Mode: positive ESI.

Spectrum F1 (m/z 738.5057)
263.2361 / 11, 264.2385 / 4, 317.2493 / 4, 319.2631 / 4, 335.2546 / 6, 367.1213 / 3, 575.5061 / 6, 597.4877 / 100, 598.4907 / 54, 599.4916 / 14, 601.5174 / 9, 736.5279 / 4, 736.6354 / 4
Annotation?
[M+H]+ of PE 36:5, C41H72NO8P (rule-based lipid annotation). Only the total of carbons and double bonds is known. Retention time: 575 s.
Assigned peaks: m/z 263.2361 C18H31O+; m/z 597.4877 C39H65O4+; m/z 601.5174 C39H69O4+

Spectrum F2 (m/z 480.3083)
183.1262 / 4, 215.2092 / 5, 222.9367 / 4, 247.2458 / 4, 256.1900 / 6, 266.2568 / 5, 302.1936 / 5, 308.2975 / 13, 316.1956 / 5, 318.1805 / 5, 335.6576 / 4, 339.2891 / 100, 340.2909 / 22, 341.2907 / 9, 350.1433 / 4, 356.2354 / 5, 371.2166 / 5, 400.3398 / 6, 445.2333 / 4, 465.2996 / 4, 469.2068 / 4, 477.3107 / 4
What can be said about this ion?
Fragments are those of a lysophosphatidylethanolamine. Mass fits LPE 18:1, C23H46NO7P, as [M+H]+. The chain is known only by its carbons and double bonds. Retention time: 393 s.
Assigned peaks: m/z 256.1900 C14H26NO3+; m/z 339.2891 C21H39O3+; m/z 400.3398 C23H46NO4+ loss of HPO3

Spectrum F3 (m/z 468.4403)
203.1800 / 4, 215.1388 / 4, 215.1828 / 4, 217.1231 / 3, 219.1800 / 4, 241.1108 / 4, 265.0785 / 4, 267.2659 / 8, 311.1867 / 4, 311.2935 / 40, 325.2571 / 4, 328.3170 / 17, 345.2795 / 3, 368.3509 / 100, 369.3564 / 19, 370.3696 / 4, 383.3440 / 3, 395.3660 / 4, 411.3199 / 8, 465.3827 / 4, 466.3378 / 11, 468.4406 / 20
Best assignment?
Composition C29H58NO3+; not identified further. Retention time: 483 s.
Assigned peaks: m/z 203.1800 C15H23+; m/z 311.2935 C20H39O2+; m/z 368.3509 C23H46NO2+; m/z 468.4406 precursor

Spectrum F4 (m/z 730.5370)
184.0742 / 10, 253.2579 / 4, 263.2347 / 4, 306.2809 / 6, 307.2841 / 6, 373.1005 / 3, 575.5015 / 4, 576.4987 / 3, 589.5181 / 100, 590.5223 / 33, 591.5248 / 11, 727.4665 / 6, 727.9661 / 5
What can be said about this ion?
Composition C40H77NO8P+; not identified further. Likely class: Glycerophospholipids. Retention time: 577 s.
Assigned peaks: m/z 589.5181 C38H69O4+

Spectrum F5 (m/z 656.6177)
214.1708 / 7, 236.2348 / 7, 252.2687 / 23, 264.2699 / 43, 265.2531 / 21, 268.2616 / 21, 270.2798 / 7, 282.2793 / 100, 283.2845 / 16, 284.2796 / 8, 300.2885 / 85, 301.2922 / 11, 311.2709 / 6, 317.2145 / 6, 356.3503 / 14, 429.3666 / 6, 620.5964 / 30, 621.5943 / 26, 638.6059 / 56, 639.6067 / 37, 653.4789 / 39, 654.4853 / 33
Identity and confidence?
Ion C40H82NO5+, likely [M+H]+ of C40H81NO5; structure open. Likely class: Sphingolipids. Retention time: 583 s.
Assigned peaks: m/z 252.2687 C17H34N+; m/z 265.2531 C18H33O+; m/z 270.2798 C17H36NO+; m/z 282.2793 C18H36NO+; m/z 300.2885 C18H38NO2+; m/z 356.3503 C22H46NO2+; m/z 620.5964 C40H78NO3+ loss of 2 H2O; m/z 638.6059 C40H80NO4+ loss of H2O

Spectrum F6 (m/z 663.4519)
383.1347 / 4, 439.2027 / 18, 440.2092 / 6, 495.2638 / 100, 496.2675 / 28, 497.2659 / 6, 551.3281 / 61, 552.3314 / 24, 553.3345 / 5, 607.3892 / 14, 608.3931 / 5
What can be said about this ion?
Level 2: Tris(2,4-di-tert-butylphenyl)phosphate | C42H63O4P | [M+H]+ | CC(C)(C)c1ccc(OP(=O)(Oc2ccc(C(C)(C)C)cc2C(C)(C)C)Oc2ccc(C(C)(C)C)cc2C(C)(C)C)c(C(C)(C)C)c1. Class: Organic acids and derivatives / Organic phosphoric acids and derivatives. Retention time: 680 s.
Assigned peaks: m/z 439.2027 C26H32O4P+; m/z 495.2638 C30H40O4P+; m/z 551.3281 C34H48O4P+; m/z 607.3892 C38H56O4P+ loss of C4H8

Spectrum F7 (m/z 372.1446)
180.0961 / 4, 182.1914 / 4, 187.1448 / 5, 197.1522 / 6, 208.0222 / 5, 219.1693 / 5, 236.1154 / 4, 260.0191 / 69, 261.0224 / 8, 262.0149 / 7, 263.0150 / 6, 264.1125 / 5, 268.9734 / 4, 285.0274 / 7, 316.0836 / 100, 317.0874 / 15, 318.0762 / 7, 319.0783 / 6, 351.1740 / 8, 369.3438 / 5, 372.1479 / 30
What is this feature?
Ion C21H26NOS2+, likely [M+H]+ of C21H25NOS2; structure open. Retention time: 514 s.
Candidates for C21H25NOS2 [M+H]+, with the chance of each: CC(C)(C)c1cc(Sc2nc3ccccc3s2)cc(C(C)(C)C)c1O (in silico) 19%; CC(C)(C)c1cc(Sc2nc3ccccc3s2)c(O)c(C(C)(C)C)c1 (in silico) 4%; none of these 77%
Assigned peaks: m/z 260.0191 C13H10NOS2+; m/z 316.0836 C17H18NOS2+ loss of C4H8; m/z 372.1479 precursor

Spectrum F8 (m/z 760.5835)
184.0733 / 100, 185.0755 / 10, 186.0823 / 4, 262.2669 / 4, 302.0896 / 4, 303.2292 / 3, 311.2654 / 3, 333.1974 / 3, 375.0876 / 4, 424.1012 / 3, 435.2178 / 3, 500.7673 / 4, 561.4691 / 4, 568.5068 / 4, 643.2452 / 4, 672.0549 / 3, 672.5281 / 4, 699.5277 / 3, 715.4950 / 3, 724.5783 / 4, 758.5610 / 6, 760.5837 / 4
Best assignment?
Level 3: PC 34:1 | C42H82NO8P | [M+H]+. Retention time: 504 s.
Assigned peaks: m/z 184.0733 C5H15NO4P+; m/z 760.5837 precursor

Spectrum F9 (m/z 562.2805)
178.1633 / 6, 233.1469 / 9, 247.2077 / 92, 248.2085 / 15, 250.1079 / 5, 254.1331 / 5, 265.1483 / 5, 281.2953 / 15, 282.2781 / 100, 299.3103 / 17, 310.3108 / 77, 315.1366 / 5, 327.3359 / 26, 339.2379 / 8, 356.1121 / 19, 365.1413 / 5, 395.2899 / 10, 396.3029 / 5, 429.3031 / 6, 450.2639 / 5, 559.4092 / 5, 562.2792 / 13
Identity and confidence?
No annotation. Retention time: 572 s.

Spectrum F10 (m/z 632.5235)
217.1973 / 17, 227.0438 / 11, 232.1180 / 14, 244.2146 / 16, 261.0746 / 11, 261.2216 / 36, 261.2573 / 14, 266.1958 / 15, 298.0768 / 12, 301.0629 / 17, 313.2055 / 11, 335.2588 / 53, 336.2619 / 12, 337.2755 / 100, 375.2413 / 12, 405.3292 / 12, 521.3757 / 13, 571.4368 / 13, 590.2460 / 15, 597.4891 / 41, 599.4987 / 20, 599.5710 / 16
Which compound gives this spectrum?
Composition C39H70NO5+; not identified further. Likely class: Glycerolipids. Retention time: 641 s.
Assigned peaks: m/z 232.1180 C10H18NO5+; m/z 261.2216 C18H29O+; m/z 261.2573 C19H33+; m/z 266.1958 C12H28NO5+; m/z 335.2588 C21H35O3+; m/z 337.2755 C24H35N+•; m/z 375.2413 C22H33NO4+•; m/z 597.4891 C39H65O4+ loss of H2O + NH3

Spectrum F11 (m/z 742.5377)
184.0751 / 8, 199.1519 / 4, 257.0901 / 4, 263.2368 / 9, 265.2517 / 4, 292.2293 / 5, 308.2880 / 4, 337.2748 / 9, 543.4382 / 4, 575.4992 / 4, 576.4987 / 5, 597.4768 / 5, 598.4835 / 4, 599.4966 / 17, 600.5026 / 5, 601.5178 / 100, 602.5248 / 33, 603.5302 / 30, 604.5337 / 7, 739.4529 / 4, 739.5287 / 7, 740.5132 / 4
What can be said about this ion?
Composition C41H77NO8P+; not identified further. Likely class: Glycerophospholipids. Retention time: 529 s.
Assigned peaks: m/z 184.0751 C12H10NO+; m/z 263.2368 C18H31O+; m/z 265.2517 C18H33O+; m/z 337.2748 C21H37O3+; m/z 576.4987 C36H66NO4+; m/z 601.5178 C39H69O4+; m/z 602.5248 C35H73NO4P+

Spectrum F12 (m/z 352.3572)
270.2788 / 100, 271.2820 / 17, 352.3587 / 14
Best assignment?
Ion C23H46NO+, likely [M+H]+ of C23H45NO; structure open. Retention time: 564 s.
Candidates for C23H45NO [M+H]+, with the chance of each: N-cyclohexylheptadecanamide, CCCCCCCCCCCCCCCCC(=O)NC1CCCCC1 25%; CCCCCCCCCCCCCCCC(=O)N(C)C1CCCCC1 (in silico) 4%; none of these 71%
Assigned peaks: m/z 270.2788 C17H36NO+ loss of C6H10; m/z 352.3587 precursor

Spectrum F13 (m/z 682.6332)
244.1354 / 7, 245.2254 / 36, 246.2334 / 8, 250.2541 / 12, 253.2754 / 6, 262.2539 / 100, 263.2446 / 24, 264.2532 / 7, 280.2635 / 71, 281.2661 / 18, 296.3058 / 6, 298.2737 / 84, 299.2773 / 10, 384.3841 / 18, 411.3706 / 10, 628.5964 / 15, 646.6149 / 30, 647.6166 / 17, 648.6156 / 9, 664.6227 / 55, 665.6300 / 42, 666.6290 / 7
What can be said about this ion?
Ion C42H84NO5+, likely [M+H]+ of C42H83NO5; structure open. Likely class: Sphingolipids. Retention time: 631 s.
Assigned peaks: m/z 245.2254 C18H29+; m/z 262.2539 C18H32N+; m/z 280.2635 C18H34NO+; m/z 298.2737 C18H36NO2+; m/z 384.3841 C24H50NO2+; m/z 646.6149 C42H80NO3+ loss of 2 H2O; m/z 664.6227 C42H82NO4+ loss of H2O

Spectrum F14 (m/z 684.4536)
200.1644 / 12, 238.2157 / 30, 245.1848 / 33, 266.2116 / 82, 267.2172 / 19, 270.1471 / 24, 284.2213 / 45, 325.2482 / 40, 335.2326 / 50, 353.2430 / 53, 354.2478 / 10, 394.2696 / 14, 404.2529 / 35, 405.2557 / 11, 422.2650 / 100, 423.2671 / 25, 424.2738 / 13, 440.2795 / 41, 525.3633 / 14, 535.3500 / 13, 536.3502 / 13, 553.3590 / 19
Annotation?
Ion C34H62N5O9+, likely [M+H]+ of C34H61N5O9; structure open. Likely class: Peptidomimetics. Retention time: 435 s.
Assigned peaks: m/z 200.1644 C11H22NO2+; m/z 238.2157 C15H28NO+; m/z 245.1848 C12H25N2O3+; m/z 266.2116 C16H28NO2+; m/z 284.2213 C16H30NO3+; m/z 325.2482 C18H33N2O3+; m/z 335.2326 C19H31N2O3+; m/z 353.2430 C19H33N2O4+; m/z 394.2696 C21H36N3O4+; m/z 404.2529 C22H34N3O4+; m/z 422.2650 C22H36N3O5+; m/z 525.3633 C27H49N4O6+; m/z 536.3502 C32H46N3O4+; m/z 553.3590 C28H49N4O7+

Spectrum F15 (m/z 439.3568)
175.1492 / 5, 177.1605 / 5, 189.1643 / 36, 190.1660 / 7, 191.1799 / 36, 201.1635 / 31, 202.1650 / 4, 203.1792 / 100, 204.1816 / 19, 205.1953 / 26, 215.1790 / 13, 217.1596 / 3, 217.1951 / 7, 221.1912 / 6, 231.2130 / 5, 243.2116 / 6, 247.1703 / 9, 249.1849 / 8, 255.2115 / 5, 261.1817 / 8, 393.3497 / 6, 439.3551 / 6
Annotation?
Composition C30H47O2+; not identified further. Likely class: Prenol lipids. Retention time: 473 s.
Assigned peaks: m/z 189.1643 C14H21+; m/z 191.1799 C14H23+; m/z 201.1635 C15H21+; m/z 203.1792 C15H23+; m/z 205.1953 C15H25+; m/z 215.1790 C16H23+; m/z 217.1951 C16H25+; m/z 243.2116 C18H27+; m/z 249.1849 C16H25O2+; m/z 255.2115 C19H27+; m/z 393.3497 C29H45+ loss of CH2O2; m/z 439.3551 precursor

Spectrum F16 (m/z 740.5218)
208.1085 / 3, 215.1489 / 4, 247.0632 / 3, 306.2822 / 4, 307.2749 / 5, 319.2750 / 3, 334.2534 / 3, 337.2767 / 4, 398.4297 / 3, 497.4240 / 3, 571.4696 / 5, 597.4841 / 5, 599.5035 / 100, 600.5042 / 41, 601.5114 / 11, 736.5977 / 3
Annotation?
[M+H]+ of PE 36:4, C41H74NO8P (rule-based lipid annotation). Retention time: 611 s.
Assigned peaks: m/z 571.4696 C37H63O4+; m/z 597.4841 C32H70O7P+; m/z 599.5035 C39H67O4+

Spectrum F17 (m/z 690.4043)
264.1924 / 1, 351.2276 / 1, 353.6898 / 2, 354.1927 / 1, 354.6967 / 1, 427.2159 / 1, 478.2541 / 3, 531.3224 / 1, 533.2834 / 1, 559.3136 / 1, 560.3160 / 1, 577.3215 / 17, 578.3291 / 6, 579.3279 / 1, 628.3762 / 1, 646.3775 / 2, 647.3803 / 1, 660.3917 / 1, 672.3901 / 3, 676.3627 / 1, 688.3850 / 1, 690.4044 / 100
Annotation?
Ion C33H57N5NaO9+, likely [M+Na]+ of C33H57N5O9; structure open. Likely class: Peptidomimetics. Retention time: 402 s.
Candidates for C33H57N5O9 [M+Na]+, with the chance of each: Stephensiolide F, CCCCCCC=CCCCC(=O)NC1C(=O)NC(CO)C(=O)NC(CO)C(=O)NC(C(C)C)C(=O)NC(C(C)CC)C(=O)OC1C 29%; none of these 71%
Assigned peaks: m/z 427.2159 C17H32N4NaO7+; m/z 660.3917 C32H55N5NaO8+ loss of CH2O; m/z 690.4044 precursor

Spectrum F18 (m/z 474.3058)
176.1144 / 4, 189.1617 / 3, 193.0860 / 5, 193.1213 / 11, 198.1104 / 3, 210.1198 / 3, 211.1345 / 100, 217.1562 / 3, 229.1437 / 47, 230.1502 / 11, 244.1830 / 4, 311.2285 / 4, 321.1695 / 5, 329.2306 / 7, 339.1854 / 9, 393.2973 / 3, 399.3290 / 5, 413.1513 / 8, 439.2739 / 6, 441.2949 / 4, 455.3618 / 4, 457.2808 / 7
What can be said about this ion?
Composition C24H44NO8+; not identified further. Retention time: 409 s.
Assigned peaks: m/z 193.0860 C11H13O3+; m/z 193.1213 C12H17O2+; m/z 211.1345 C15H17N+•; m/z 229.1437 C12H21O4+; m/z 329.2306 C18H33O5+; m/z 457.2808 C24H41O8+ loss of NH3

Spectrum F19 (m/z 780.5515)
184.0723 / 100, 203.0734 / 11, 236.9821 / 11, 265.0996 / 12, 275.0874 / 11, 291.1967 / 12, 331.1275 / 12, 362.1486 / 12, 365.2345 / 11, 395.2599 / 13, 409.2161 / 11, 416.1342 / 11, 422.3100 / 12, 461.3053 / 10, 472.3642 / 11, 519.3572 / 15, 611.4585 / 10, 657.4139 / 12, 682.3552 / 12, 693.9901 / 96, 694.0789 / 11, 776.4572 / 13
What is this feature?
Lipid: PC 36:5 (C44H78NO8P, [M+H]+). Retention time: 453 s.
Assigned peaks: m/z 184.0723 C5H15NO4P+; m/z 203.0734 C15H9N+•; m/z 362.1486 C16H27O7P+•; m/z 365.2345 C24H31NO2+•; m/z 409.2161 C29H29O2+; m/z 461.3053 C27H44NO3P+•; m/z 519.3572 C31H52O4P+

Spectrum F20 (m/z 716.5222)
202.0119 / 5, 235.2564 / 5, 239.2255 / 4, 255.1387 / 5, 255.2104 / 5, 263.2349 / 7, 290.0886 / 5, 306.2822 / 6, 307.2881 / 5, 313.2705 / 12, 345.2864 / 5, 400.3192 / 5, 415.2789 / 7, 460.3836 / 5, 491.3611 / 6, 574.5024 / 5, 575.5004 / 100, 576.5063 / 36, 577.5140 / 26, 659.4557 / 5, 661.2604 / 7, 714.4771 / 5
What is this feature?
phosphatidylethanolamine; PE 34:2; C39H74NO8P; [M+H]+. Sum composition; the individual chains are not resolved. Retention time: 491 s.
Assigned peaks: m/z 255.1387 C17H19O2+; m/z 255.2104 C19H27+; m/z 575.5004 C37H67O4+

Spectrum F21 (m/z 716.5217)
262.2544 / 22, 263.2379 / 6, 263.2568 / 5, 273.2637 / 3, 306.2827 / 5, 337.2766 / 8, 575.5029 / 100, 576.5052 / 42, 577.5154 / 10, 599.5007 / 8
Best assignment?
Lipid: PE 34:2 (C39H74NO8P, [M+H]+). Only the total of carbons and double bonds is known. Retention time: 574 s.
Assigned peaks: m/z 263.2379 C18H31O+; m/z 575.5029 C37H67O4+

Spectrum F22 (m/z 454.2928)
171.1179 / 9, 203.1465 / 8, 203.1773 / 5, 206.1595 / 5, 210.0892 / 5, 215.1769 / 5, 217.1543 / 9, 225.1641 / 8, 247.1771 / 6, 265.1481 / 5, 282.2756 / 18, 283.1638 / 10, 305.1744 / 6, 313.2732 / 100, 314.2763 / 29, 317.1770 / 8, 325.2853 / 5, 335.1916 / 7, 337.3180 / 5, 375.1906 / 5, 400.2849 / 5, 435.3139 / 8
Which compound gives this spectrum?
Lipid: LPE 16:0 (C21H44NO7P, [M+H]+). The spectrum gives chain length, not branching or attachment site. Retention time: 389 s.
Assigned peaks: m/z 210.0892 C7H17NO4P+; m/z 225.1641 C17H21+; m/z 313.2732 C19H37O3+

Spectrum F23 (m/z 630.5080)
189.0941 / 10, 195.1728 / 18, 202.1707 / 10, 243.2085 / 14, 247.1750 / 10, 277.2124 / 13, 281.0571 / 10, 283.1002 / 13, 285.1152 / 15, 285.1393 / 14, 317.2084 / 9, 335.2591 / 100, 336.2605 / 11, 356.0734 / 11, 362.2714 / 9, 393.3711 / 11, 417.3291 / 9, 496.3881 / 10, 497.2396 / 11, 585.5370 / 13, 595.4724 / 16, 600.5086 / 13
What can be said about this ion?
Level 3: DG 18:3_18:3 | C39H64O5 | [M+NH4]+. Retention time: 624 s.
Assigned peaks: m/z 202.1707 C15H22+•; m/z 335.2591 C21H35O3+; m/z 393.3711 C26H49O2+; m/z 595.4724 C39H63O4+ loss of H2O + NH3

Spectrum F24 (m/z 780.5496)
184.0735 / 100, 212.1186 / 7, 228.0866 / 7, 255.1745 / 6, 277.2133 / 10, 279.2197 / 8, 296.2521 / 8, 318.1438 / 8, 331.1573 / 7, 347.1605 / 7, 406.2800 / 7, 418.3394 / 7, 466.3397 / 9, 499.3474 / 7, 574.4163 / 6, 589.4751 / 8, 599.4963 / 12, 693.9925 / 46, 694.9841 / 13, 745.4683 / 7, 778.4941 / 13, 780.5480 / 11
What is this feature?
Fragments are those of a phosphatidylcholine. Mass fits PC 36:5, C44H78NO8P, as [M+H]+. Retention time: 484 s.
Assigned peaks: m/z 184.0735 C5H15NO4P+; m/z 228.0866 C10H14NO5+; m/z 255.1745 C18H23O+; m/z 347.1605 C16H28O6P+; m/z 589.4751 C37H66O3P+; m/z 780.5480 precursor

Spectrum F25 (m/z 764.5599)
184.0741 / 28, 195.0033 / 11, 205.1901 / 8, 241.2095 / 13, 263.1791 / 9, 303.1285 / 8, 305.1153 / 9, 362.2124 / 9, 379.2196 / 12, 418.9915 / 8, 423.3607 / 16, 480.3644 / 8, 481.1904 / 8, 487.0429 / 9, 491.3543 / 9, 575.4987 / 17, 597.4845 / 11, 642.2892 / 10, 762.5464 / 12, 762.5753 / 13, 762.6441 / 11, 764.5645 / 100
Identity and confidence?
Level 3: PC O-36:6 | C44H78NO7P | [M+H]+. Sum composition; the individual chains are not resolved. Retention time: 598 s.
Assigned peaks: m/z 184.0741 C5H15NO4P+; m/z 263.1791 C20H23+; m/z 305.1153 C13H22O6P+; m/z 362.2124 C24H28NO2+; m/z 764.5645 precursor

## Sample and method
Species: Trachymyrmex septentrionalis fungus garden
Acquired on: maXis
Material: fungus garden
Method: C18 reversed phase, ESI, maXis Q-TOF
Extract: dichloromethane/methanol
Title: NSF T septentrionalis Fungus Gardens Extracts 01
